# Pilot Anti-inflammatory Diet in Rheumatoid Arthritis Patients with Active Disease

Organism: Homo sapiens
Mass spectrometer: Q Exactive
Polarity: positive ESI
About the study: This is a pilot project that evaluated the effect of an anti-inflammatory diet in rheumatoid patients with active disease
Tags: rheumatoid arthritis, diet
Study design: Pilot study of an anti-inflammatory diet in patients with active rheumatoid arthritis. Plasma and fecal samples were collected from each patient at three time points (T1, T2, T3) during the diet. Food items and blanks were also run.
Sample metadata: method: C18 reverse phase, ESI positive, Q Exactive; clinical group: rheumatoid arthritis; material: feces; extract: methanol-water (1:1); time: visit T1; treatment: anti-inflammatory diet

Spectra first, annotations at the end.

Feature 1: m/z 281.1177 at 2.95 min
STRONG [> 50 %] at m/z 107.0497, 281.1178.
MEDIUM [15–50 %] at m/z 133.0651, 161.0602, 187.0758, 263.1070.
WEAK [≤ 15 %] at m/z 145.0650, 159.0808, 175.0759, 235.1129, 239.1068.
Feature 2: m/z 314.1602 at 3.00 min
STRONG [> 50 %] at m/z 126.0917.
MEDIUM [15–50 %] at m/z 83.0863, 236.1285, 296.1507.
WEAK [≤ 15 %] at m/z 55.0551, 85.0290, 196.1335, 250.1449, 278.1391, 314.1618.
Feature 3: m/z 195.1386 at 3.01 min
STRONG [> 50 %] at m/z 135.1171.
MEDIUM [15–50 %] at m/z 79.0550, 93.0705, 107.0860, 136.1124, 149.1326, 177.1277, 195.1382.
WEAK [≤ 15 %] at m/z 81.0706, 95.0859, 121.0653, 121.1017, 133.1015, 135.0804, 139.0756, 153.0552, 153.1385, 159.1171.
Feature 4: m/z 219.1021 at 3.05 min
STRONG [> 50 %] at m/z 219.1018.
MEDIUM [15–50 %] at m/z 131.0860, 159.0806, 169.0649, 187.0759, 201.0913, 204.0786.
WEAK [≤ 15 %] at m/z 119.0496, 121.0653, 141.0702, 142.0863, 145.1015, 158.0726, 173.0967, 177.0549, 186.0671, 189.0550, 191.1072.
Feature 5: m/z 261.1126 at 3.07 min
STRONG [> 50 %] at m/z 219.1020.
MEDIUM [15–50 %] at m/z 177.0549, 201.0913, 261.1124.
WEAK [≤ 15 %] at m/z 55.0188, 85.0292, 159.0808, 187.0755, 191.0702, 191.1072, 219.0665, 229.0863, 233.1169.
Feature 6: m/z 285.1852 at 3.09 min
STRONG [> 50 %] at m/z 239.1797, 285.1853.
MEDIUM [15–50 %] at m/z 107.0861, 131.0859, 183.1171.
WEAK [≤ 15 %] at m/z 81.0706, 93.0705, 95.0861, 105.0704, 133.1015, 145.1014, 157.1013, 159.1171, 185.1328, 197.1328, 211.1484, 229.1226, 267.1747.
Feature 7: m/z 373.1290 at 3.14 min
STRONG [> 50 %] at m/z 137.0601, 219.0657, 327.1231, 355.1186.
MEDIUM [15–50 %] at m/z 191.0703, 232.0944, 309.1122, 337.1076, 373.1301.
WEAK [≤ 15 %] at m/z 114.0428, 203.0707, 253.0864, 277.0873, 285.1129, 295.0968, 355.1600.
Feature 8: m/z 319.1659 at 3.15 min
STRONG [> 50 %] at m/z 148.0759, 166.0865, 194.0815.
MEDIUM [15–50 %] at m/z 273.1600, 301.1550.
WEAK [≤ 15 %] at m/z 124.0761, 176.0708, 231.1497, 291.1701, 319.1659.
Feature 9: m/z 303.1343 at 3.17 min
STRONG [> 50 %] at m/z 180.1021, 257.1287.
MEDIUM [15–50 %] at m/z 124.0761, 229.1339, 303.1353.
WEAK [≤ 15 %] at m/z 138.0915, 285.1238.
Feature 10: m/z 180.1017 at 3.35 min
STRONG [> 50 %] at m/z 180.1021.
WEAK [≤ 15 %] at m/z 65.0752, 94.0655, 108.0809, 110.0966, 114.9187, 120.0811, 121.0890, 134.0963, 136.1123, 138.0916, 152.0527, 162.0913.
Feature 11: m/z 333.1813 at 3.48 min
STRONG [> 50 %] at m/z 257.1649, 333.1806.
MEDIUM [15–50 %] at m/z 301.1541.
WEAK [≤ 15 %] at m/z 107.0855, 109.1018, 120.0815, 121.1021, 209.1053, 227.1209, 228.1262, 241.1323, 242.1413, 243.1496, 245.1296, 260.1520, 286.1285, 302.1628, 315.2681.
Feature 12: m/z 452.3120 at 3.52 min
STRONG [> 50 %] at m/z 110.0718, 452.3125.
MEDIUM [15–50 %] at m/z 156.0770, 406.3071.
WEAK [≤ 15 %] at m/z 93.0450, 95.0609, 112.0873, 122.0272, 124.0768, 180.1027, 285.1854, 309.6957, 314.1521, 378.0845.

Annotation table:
1 (281.1177): Composition C18H17O3+; not identified further.
Peak formulas, by exact mass: 107.0497 C7H7O+ | 133.0651 C9H9O+ | 145.0650 C10H9O+ | 159.0808 C11H11O+ | 161.0602 C10H9O2+ | 175.0759 C11H11O2+ | 187.0758 C12H11O2+ loss of C6H6O | 235.1129 C17H15O+ loss of CH2O2 | 239.1068 C16H15O2+ loss of C2H2O | 263.1070 C18H15O2+ loss of H2O | 281.1178 C18H17O3+ precursor
2 (314.1602): Composition C15H24NO6+; not identified further.
Peak formulas, by exact mass: 55.0551 C4H7+ | 83.0863 C6H11+ | 85.0290 C4H5O2+ | 126.0917 C7H12NO+ | 196.1335 C11H18NO2+ | 236.1285 C13H18NO3+ loss of C2H6O3 | 250.1449 C14H20NO3+ loss of CH2O2 + H2O | 278.1391 C15H20NO4+ loss of 2 H2O | 296.1507 C15H22NO5+ loss of H2O | 314.1618 C15H24NO6+ precursor
3 (195.1386): Composition C12H19O2+; not identified further.
Peak formulas, by exact mass: 79.0550 C6H7+ | 81.0706 C6H9+ | 93.0705 C7H9+ | 95.0859 C7H11+ | 107.0860 C8H11+ loss of C4H8O2 | 121.0653 C8H9O+ loss of C4H10O | 121.1017 C9H13+ loss of C3H6O2 | 133.1015 C10H13+ loss of C2H6O2 | 135.0804 C9H11O+ loss of C3H8O | 135.1171 C10H15+ loss of C2H4O2 | 139.0756 C8H11O2+ loss of C4H8 | 149.1326 C11H17+ loss of CH2O2 | 159.1171 C12H15+ loss of 2 H2O | 177.1277 C12H17O+ loss of H2O | 195.1382 C12H19O2+ precursor
4 (219.1021): Composition C13H15O3+; not identified further. Estimated probability 0.99.
Peak formulas, by exact mass: 119.0496 C8H7O+ | 121.0653 C8H9O+ loss of C5H6O2 | 131.0860 C10H11+ loss of C3H4O3 | 141.0702 C11H9+ loss of C2H6O3 | 145.1015 C11H13+ loss of C2H2O3 | 158.0726 C11H10O+• | 159.0806 C11H11O+ loss of C2H4O2 | 169.0649 C12H9O+ loss of CH6O2 | 173.0967 C12H13O+ loss of CH2O2 | 177.0549 C10H9O3+ loss of C3H6 | 187.0759 C12H11O2+ loss of CH4O | 189.0550 C11H9O3+ loss of C2H6 | 191.1072 C12H15O2+ loss of CO | 201.0913 C13H13O2+ loss of H2O | 204.0786 C12H12O3+• | 219.1018 C13H15O3+ precursor
5 (261.1126): Composition C15H17O4+; not identified further.
Ranked candidates for C15H16O4 [M+H]+: COc1c2c(cc3c1CCC(=O)O3)OC(C)(C)C=C2, p=0.10 | not listed, p=0.90
Peak formulas, by exact mass: 55.0188 C3H3O+ | 85.0292 C4H5O2+ | 159.0808 C11H11O+ | 177.0549 C10H9O3+ loss of C5H8O | 187.0755 C12H11O2+ loss of C3H6O2 | 191.0702 C11H11O3+ loss of C4H6O | 191.1072 C12H15O2+ loss of C3H2O2 | 201.0913 C13H13O2+ loss of C2H4O2 | 219.0665 C12H11O4+ loss of C3H6 | 219.1020 C13H15O3+ loss of C2H2O | 229.0863 C14H13O3+ loss of CH4O | 261.1124 C15H17O4+ precursor
6 (285.1852): Composition C19H25O2+; not identified further.
Peak formulas, by exact mass: 81.0706 C6H9+ | 93.0705 C7H9+ | 95.0861 C7H11+ | 105.0704 C8H9+ | 107.0861 C8H11+ | 131.0859 C10H11+ | 133.1015 C10H13+ | 145.1014 C11H13+ | 157.1013 C12H13+ | 159.1171 C12H15+ | 183.1171 C14H15+ | 185.1328 C14H17+ | 197.1328 C15H17+ loss of C4H8O2 | 211.1484 C16H19+ loss of C3H6O2 | 229.1226 C15H17O2+ loss of C4H8 | 239.1797 C18H23+ loss of CH2O2 | 267.1747 C19H23O+ loss of H2O | 285.1853 C19H25O2+ precursor
7 (373.1290): Composition C20H21O7+; not identified further.
Peak formulas, by exact mass: 137.0601 C8H9O2+ | 191.0703 C11H11O3+ | 203.0707 C12H11O3+ | 219.0657 C12H11O4+ | 253.0864 C16H13O3+ | 277.0873 C18H13O3+ loss of C2H8O4 | 285.1129 C17H17O4+ loss of C3H4O3 | 295.0968 C18H15O4+ loss of C2H6O3 | 309.1122 C19H17O4+ loss of CH2O2 + H2O | 327.1231 C19H19O5+ loss of CH2O2 | 337.1076 C20H17O5+ loss of 2 H2O | 355.1186 C20H19O6+ loss of H2O | 373.1301 C20H21O7+ precursor
8 (319.1659): C17H23N2O4+; most likely C17H22N2O4 as [M+H]+. No structure assigned. Estimated probability 0.96.
Peak formulas, by exact mass: 124.0761 C7H10NO+ | 148.0759 C9H10NO+ | 166.0865 C9H12NO2+ | 176.0708 C10H10NO2+ | 194.0815 C10H12NO3+ | 231.1497 C14H19N2O+ loss of C3H4O3 | 273.1600 C16H21N2O2+ loss of CH2O2 | 301.1550 C17H21N2O3+ loss of H2O | 319.1659 C17H23N2O4+ precursor
9 (303.1343): Composition C16H19N2O4+; not identified further. Estimated probability 0.99.
Peak formulas, by exact mass: 124.0761 C7H10NO+ | 138.0915 C8H12NO+ | 180.1021 C10H14NO2+ | 229.1339 C14H17N2O+ loss of C2H2O3 | 257.1287 C15H17N2O2+ loss of CH2O2 | 285.1238 C16H17N2O3+ loss of H2O | 303.1353 C16H19N2O4+ precursor
10 (180.1017): Composition C10H14NO2+; not identified further. Estimated probability 0.99.
Peak formulas, by exact mass: 94.0655 C6H8N+ loss of C4H6O2 | 108.0809 C7H10N+ loss of C3H4O2 | 110.0966 C7H12N+ loss of C3H2O2 | 120.0811 C8H10N+ loss of C2H4O2 | 121.0890 C8H11N+• | 134.0963 C9H12N+ loss of CH2O2 | 136.1123 C9H14N+ loss of CO2 | 138.0916 C8H12NO+ loss of C2H2O | 162.0913 C10H12NO+ loss of H2O | 180.1021 C10H14NO2+ precursor
11 (333.1813): C18H25N2O4+; most likely C18H24N2O4 as [M+H]+. No structure assigned.
Peak formulas, by exact mass: 107.0855 C8H11+ | 109.1018 C8H13+ | 120.0815 C8H10N+ | 121.1021 C9H13+ | 243.1496 C15H19N2O+ loss of C3H6O3 | 245.1296 C14H17N2O2+ loss of C4H8O2 | 257.1649 C16H21N2O+ loss of C2H4O3 | 333.1806 C18H25N2O4+ precursor
12 (452.3120): C24H42N3O5+; most likely C24H41N3O5 as [M+H]+. No structure assigned.
Ranked candidates for C24H41N3O5 [M+H]+: O=C(O)CCCCCCCCCCCCCCCCC(=O)NC(Cc1cnc[nH]1)C(=O)O (in silico), p=0.12 | O=C(CCCCCCCC1OC1CCCCCCCCO)NC(Cc1cnc[nH]1)C(=O)O (in silico), p=0.04 | not listed, p=0.84
Peak formulas, by exact mass: 93.0450 C5H5N2+ | 95.0609 C5H7N2+ | 110.0718 C5H8N3+ | 112.0873 C5H10N3+ | 124.0768 C7H10NO+ | 156.0770 C6H10N3O2+ | 180.1027 C10H14NO2+ | 406.3071 C23H40N3O3+ loss of CH2O2 | 452.3125 C24H42N3O5+ precursor
